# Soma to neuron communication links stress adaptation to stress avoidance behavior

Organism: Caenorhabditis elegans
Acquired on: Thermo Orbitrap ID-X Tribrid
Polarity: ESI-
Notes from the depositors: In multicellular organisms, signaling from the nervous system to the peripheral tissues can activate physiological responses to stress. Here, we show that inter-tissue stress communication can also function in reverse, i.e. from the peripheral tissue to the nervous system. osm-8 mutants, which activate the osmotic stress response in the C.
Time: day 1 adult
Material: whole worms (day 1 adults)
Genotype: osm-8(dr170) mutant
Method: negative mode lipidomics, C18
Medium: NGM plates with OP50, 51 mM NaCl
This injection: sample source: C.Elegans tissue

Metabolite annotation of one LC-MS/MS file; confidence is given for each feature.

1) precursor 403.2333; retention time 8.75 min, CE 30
59.0139:100[C2H3O2-] 84.0536:21 97.0662:34[C6H9O-] 115.1285:22
Result: The ion is C20H35O8-.

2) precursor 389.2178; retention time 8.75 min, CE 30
57.0347:8[C3H5O-] 59.0139:100[C2H3O2-] 87.0088:10[C3H3O3-] 99.9978:7 160.0860:7 183.1257:8 217.9481:7
Result: The ion is C19H33O8-.

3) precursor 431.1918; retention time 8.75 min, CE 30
57.0347:36[C3H5O-] 59.0139:100[C2H3O2-] 87.0090:65[C3H3O3-] 143.0716:46[C7H11O3-] 199.8250:29
Result: The ion is C20H31O10-.

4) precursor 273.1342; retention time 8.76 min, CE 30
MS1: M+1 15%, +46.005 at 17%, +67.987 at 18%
57.0346:19[C3H5O-] 59.0138:91[C2H3O2-] 73.0295:9[C3H5O2-] 87.0086:47[C3H3O3-] 87.0448:9[C4H7O2-] 97.0658:12[C6H9O-] 99.0450:12[C5H7O2-] 113.0607:15[C6H9O2-] 125.0610:7[C7H9O2-] 125.0973:9[C8H13O-] 127.0399:13[C6H7O3-] 129.0554:7[C6H9O3-] 139.0766:7[C8H11O2-] 143.0714:9[C7H11O3-] 169.0872:18[C9H13O3-] 213.0769:89[C10H13O5-] 255.1250:8 273.1355:100[C13H21O6- (precursor)]
Result: The ion is C13H21O6-.

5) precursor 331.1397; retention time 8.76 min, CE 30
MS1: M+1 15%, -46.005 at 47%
59.0138:100[C2H3O2-] 86.0093:7 86.0628:7 87.0082:7[C3H3O3-] 208.9632:7 271.1200:19
Result: The ion is C15H23O8-.

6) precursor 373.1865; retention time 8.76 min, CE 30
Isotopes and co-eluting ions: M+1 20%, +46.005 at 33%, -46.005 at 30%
59.0139:100[C2H3O2-] 79.9420:16 87.0086:35[C3H3O3-] 373.1821:29
Result: The ion is C18H29O8-.

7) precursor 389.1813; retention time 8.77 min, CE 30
57.0347:7[C3H5O-] 59.0138:100[C2H3O2-] 73.9013:6 87.0087:13[C3H3O3-] 221.8332:6 260.9063:6 329.1559:7
Result: The ion is C18H29O9-.

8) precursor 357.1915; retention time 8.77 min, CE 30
59.0137:100[C2H3O2-] 87.0088:44[C3H3O3-] 113.0615:29[C6H9O2-] 143.0716:33[C7H11O3-] 191.0144:22 275.1697:21
Result: The ion is C18H29O7-.

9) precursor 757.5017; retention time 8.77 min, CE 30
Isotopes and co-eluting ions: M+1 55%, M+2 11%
213.2530:11 213.8220:14 265.2198:21 267.2338:38[C17H31O2-] 277.2194:13 279.2334:100[C18H31O2-] 375.7539:12 430.2904:12 462.9057:13 757.5071:43[C41H74O10P- (precursor)]
Result: Likely formula C41H75O10P ([M-H]-, ion C41H74O10P-). Likely class: Glycerophospholipids.

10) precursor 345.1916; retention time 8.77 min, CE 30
57.0346:19[C3H5O-] 59.0137:100[C2H3O2-] 87.0086:30[C3H3O3-] 113.0611:19[C6H9O2-] 152.0576:12
Result: The ion is C17H29O7-.

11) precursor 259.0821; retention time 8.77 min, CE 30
57.0344:14[C3H5O-] 59.0139:63[C2H3O2-] 87.0085:100[C3H3O3-] 97.0661:15[C6H9O-] 111.0817:14[C7H11O-] 259.0843:26[C11H15O7- (precursor)]
Result: The ion is C11H15O7-.

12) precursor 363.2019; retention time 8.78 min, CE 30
59.0138:100[C2H3O2-] 81.9118:28 113.0601:35[C6H9O2-] 143.8414:30
Result: The ion is C17H31O8-.

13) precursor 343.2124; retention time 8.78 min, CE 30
59.0138:100[C2H3O2-] 86.9983:20 87.0086:22[C3H3O3-] 87.0227:22 116.8890:20 143.0722:23[C7H11O3-]
Result: The ion is C18H31O6-.

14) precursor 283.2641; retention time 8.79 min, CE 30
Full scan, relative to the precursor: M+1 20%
57.0346:1[C3H5O-] 59.0137:1[C2H3O2-] 83.0501:1[C5H7O-] 99.0451:1[C5H7O2-] 201.0245:1 283.2642:100[C18H35O2- (precursor)]
Result: The ion is C18H35O2-. Likely class: Fatty Acyls. May be an in-source fragment.

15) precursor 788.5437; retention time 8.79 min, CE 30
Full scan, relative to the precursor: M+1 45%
97.0664:5[C6H9O-] 129.1624:4 177.0215:5 225.1851:39[C14H25O2-] 241.2182:15[C15H29O2-] 253.2174:90[C16H29O2-] 254.2198:6 265.2169:39[C17H29O2-] 281.2486:100[C18H33O2-] 282.2519:9 333.6647:5 450.2657:5 714.5056:42 715.5184:5
Result: PC 32:2, C40H76NO8P, [M+CH3COO]-; phosphatidylcholine by its class-specific fragments. Sum composition; the individual chains are not resolved.

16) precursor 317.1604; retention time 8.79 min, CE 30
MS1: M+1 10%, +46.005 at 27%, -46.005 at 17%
57.0346:22[C3H5O-] 58.9599:14 59.0138:100[C2H3O2-] 87.0087:33[C3H3O3-] 97.0664:12[C6H9O-] 99.0451:51[C5H7O2-] 111.1311:13 317.1606:39[C15H25O7- (precursor)]
Result: The ion is C15H25O7-.

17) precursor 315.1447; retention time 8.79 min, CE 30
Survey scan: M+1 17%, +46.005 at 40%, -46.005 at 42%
59.0139:100[C2H3O2-] 87.0087:33[C3H3O3-] 113.0607:18[C6H9O2-] 127.0404:17[C6H7O3-] 248.2224:15 315.1418:29[C15H23O7- (precursor)]
Result: Best ion formula, uncertain: C15H23O7-.

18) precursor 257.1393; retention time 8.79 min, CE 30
57.0344:35[C3H5O-] 66.8859:22 87.0088:48[C3H3O3-] 97.0665:25[C6H9O-] 141.1021:23 153.0926:40[C9H13O2-] 155.0720:39[C8H11O3-] 213.1138:38[C11H17O4-] 257.1406:100[C13H21O5- (precursor)]
Result: The ion is C13H21O5-.

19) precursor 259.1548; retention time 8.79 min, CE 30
59.0139:41[C2H3O2-] 73.0814:12 87.0087:100[C3H3O3-] 99.0451:27[C5H7O2-] 153.0923:18[C9H13O2-] 259.1557:42[C13H23O5- (precursor)]
Result: The ion is C13H23O5-.

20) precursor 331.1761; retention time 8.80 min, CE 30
59.0138:100[C2H3O2-] 87.0088:18[C3H3O3-] 113.0623:7 245.9814:8 263.1708:7 271.1192:28[C13H19O6-] 331.1793:11[C16H27O7- (precursor)]
Result: The ion is C16H27O7-.

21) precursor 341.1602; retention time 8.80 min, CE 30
59.0138:100[C2H3O2-] 87.0088:76[C3H3O3-] 111.0461:63[C6H7O2-] 168.1214:70
Result: The ion is C17H25O7-.

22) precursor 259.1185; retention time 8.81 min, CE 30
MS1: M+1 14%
57.0347:13[C3H5O-] 59.0137:53[C2H3O2-] 62.8917:8 87.0088:81[C3H3O3-] 99.0450:15[C5H7O2-] 107.0845:9 113.0611:9[C6H9O2-] 143.0728:13 259.1194:100[C12H19O6- (precursor)]
Result: The ion is C12H19O6-.

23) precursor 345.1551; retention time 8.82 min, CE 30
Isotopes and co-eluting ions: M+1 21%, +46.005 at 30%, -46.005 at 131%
59.0138:100[C2H3O2-] 87.0087:15[C3H3O3-] 97.0659:15[C6H9O-] 99.0459:15[C5H7O2-] 345.1535:16[C16H25O8- (precursor)]
Result: The ion is C16H25O8-.

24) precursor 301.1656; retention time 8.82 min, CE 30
59.0138:100[C2H3O2-] 75.9819:20 87.0086:24[C3H3O3-] 99.0454:34[C5H7O2-] 113.0612:23[C6H9O2-] 120.1258:21 301.1664:46[C15H25O6- (precursor)]
Result: The ion is C15H25O6-.

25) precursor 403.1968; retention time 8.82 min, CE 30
59.0138:100[C2H3O2-] 87.0090:30[C3H3O3-] 97.0661:25[C6H9O-] 99.0455:19[C5H7O2-] 113.0606:31[C6H9O2-] 280.1366:24 325.8417:20
Result: The ion is C19H31O9-.

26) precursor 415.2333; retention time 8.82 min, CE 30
59.0139:100[C2H3O2-] 87.0091:23[C3H3O3-] 143.0720:22[C7H11O3-] 249.0360:15 356.8820:16 415.2334:18[C21H35O8- (precursor)]
Result: The ion is C21H35O8-.

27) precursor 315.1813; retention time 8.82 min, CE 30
59.0137:100[C2H3O2-] 87.0085:31[C3H3O3-] 87.0448:15[C4H7O2-] 217.8579:15 315.1829:29[C16H27O6- (precursor)]
Result: The ion is C16H27O6-.

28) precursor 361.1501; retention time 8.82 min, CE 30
59.0138:100[C2H3O2-] 73.0295:29[C3H5O2-] 87.0452:19[C4H7O2-] 113.0604:23[C6H9O2-] 142.9922:18 148.8542:17 184.1784:18
Result: The ion is C16H25O9-.

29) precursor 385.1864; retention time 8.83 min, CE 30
50.9117:46 59.0138:100[C2H3O2-] 75.9310:46 87.0090:54[C3H3O3-] 113.0606:73[C6H9O2-] 327.2222:58
Result: The ion is C19H29O8-.
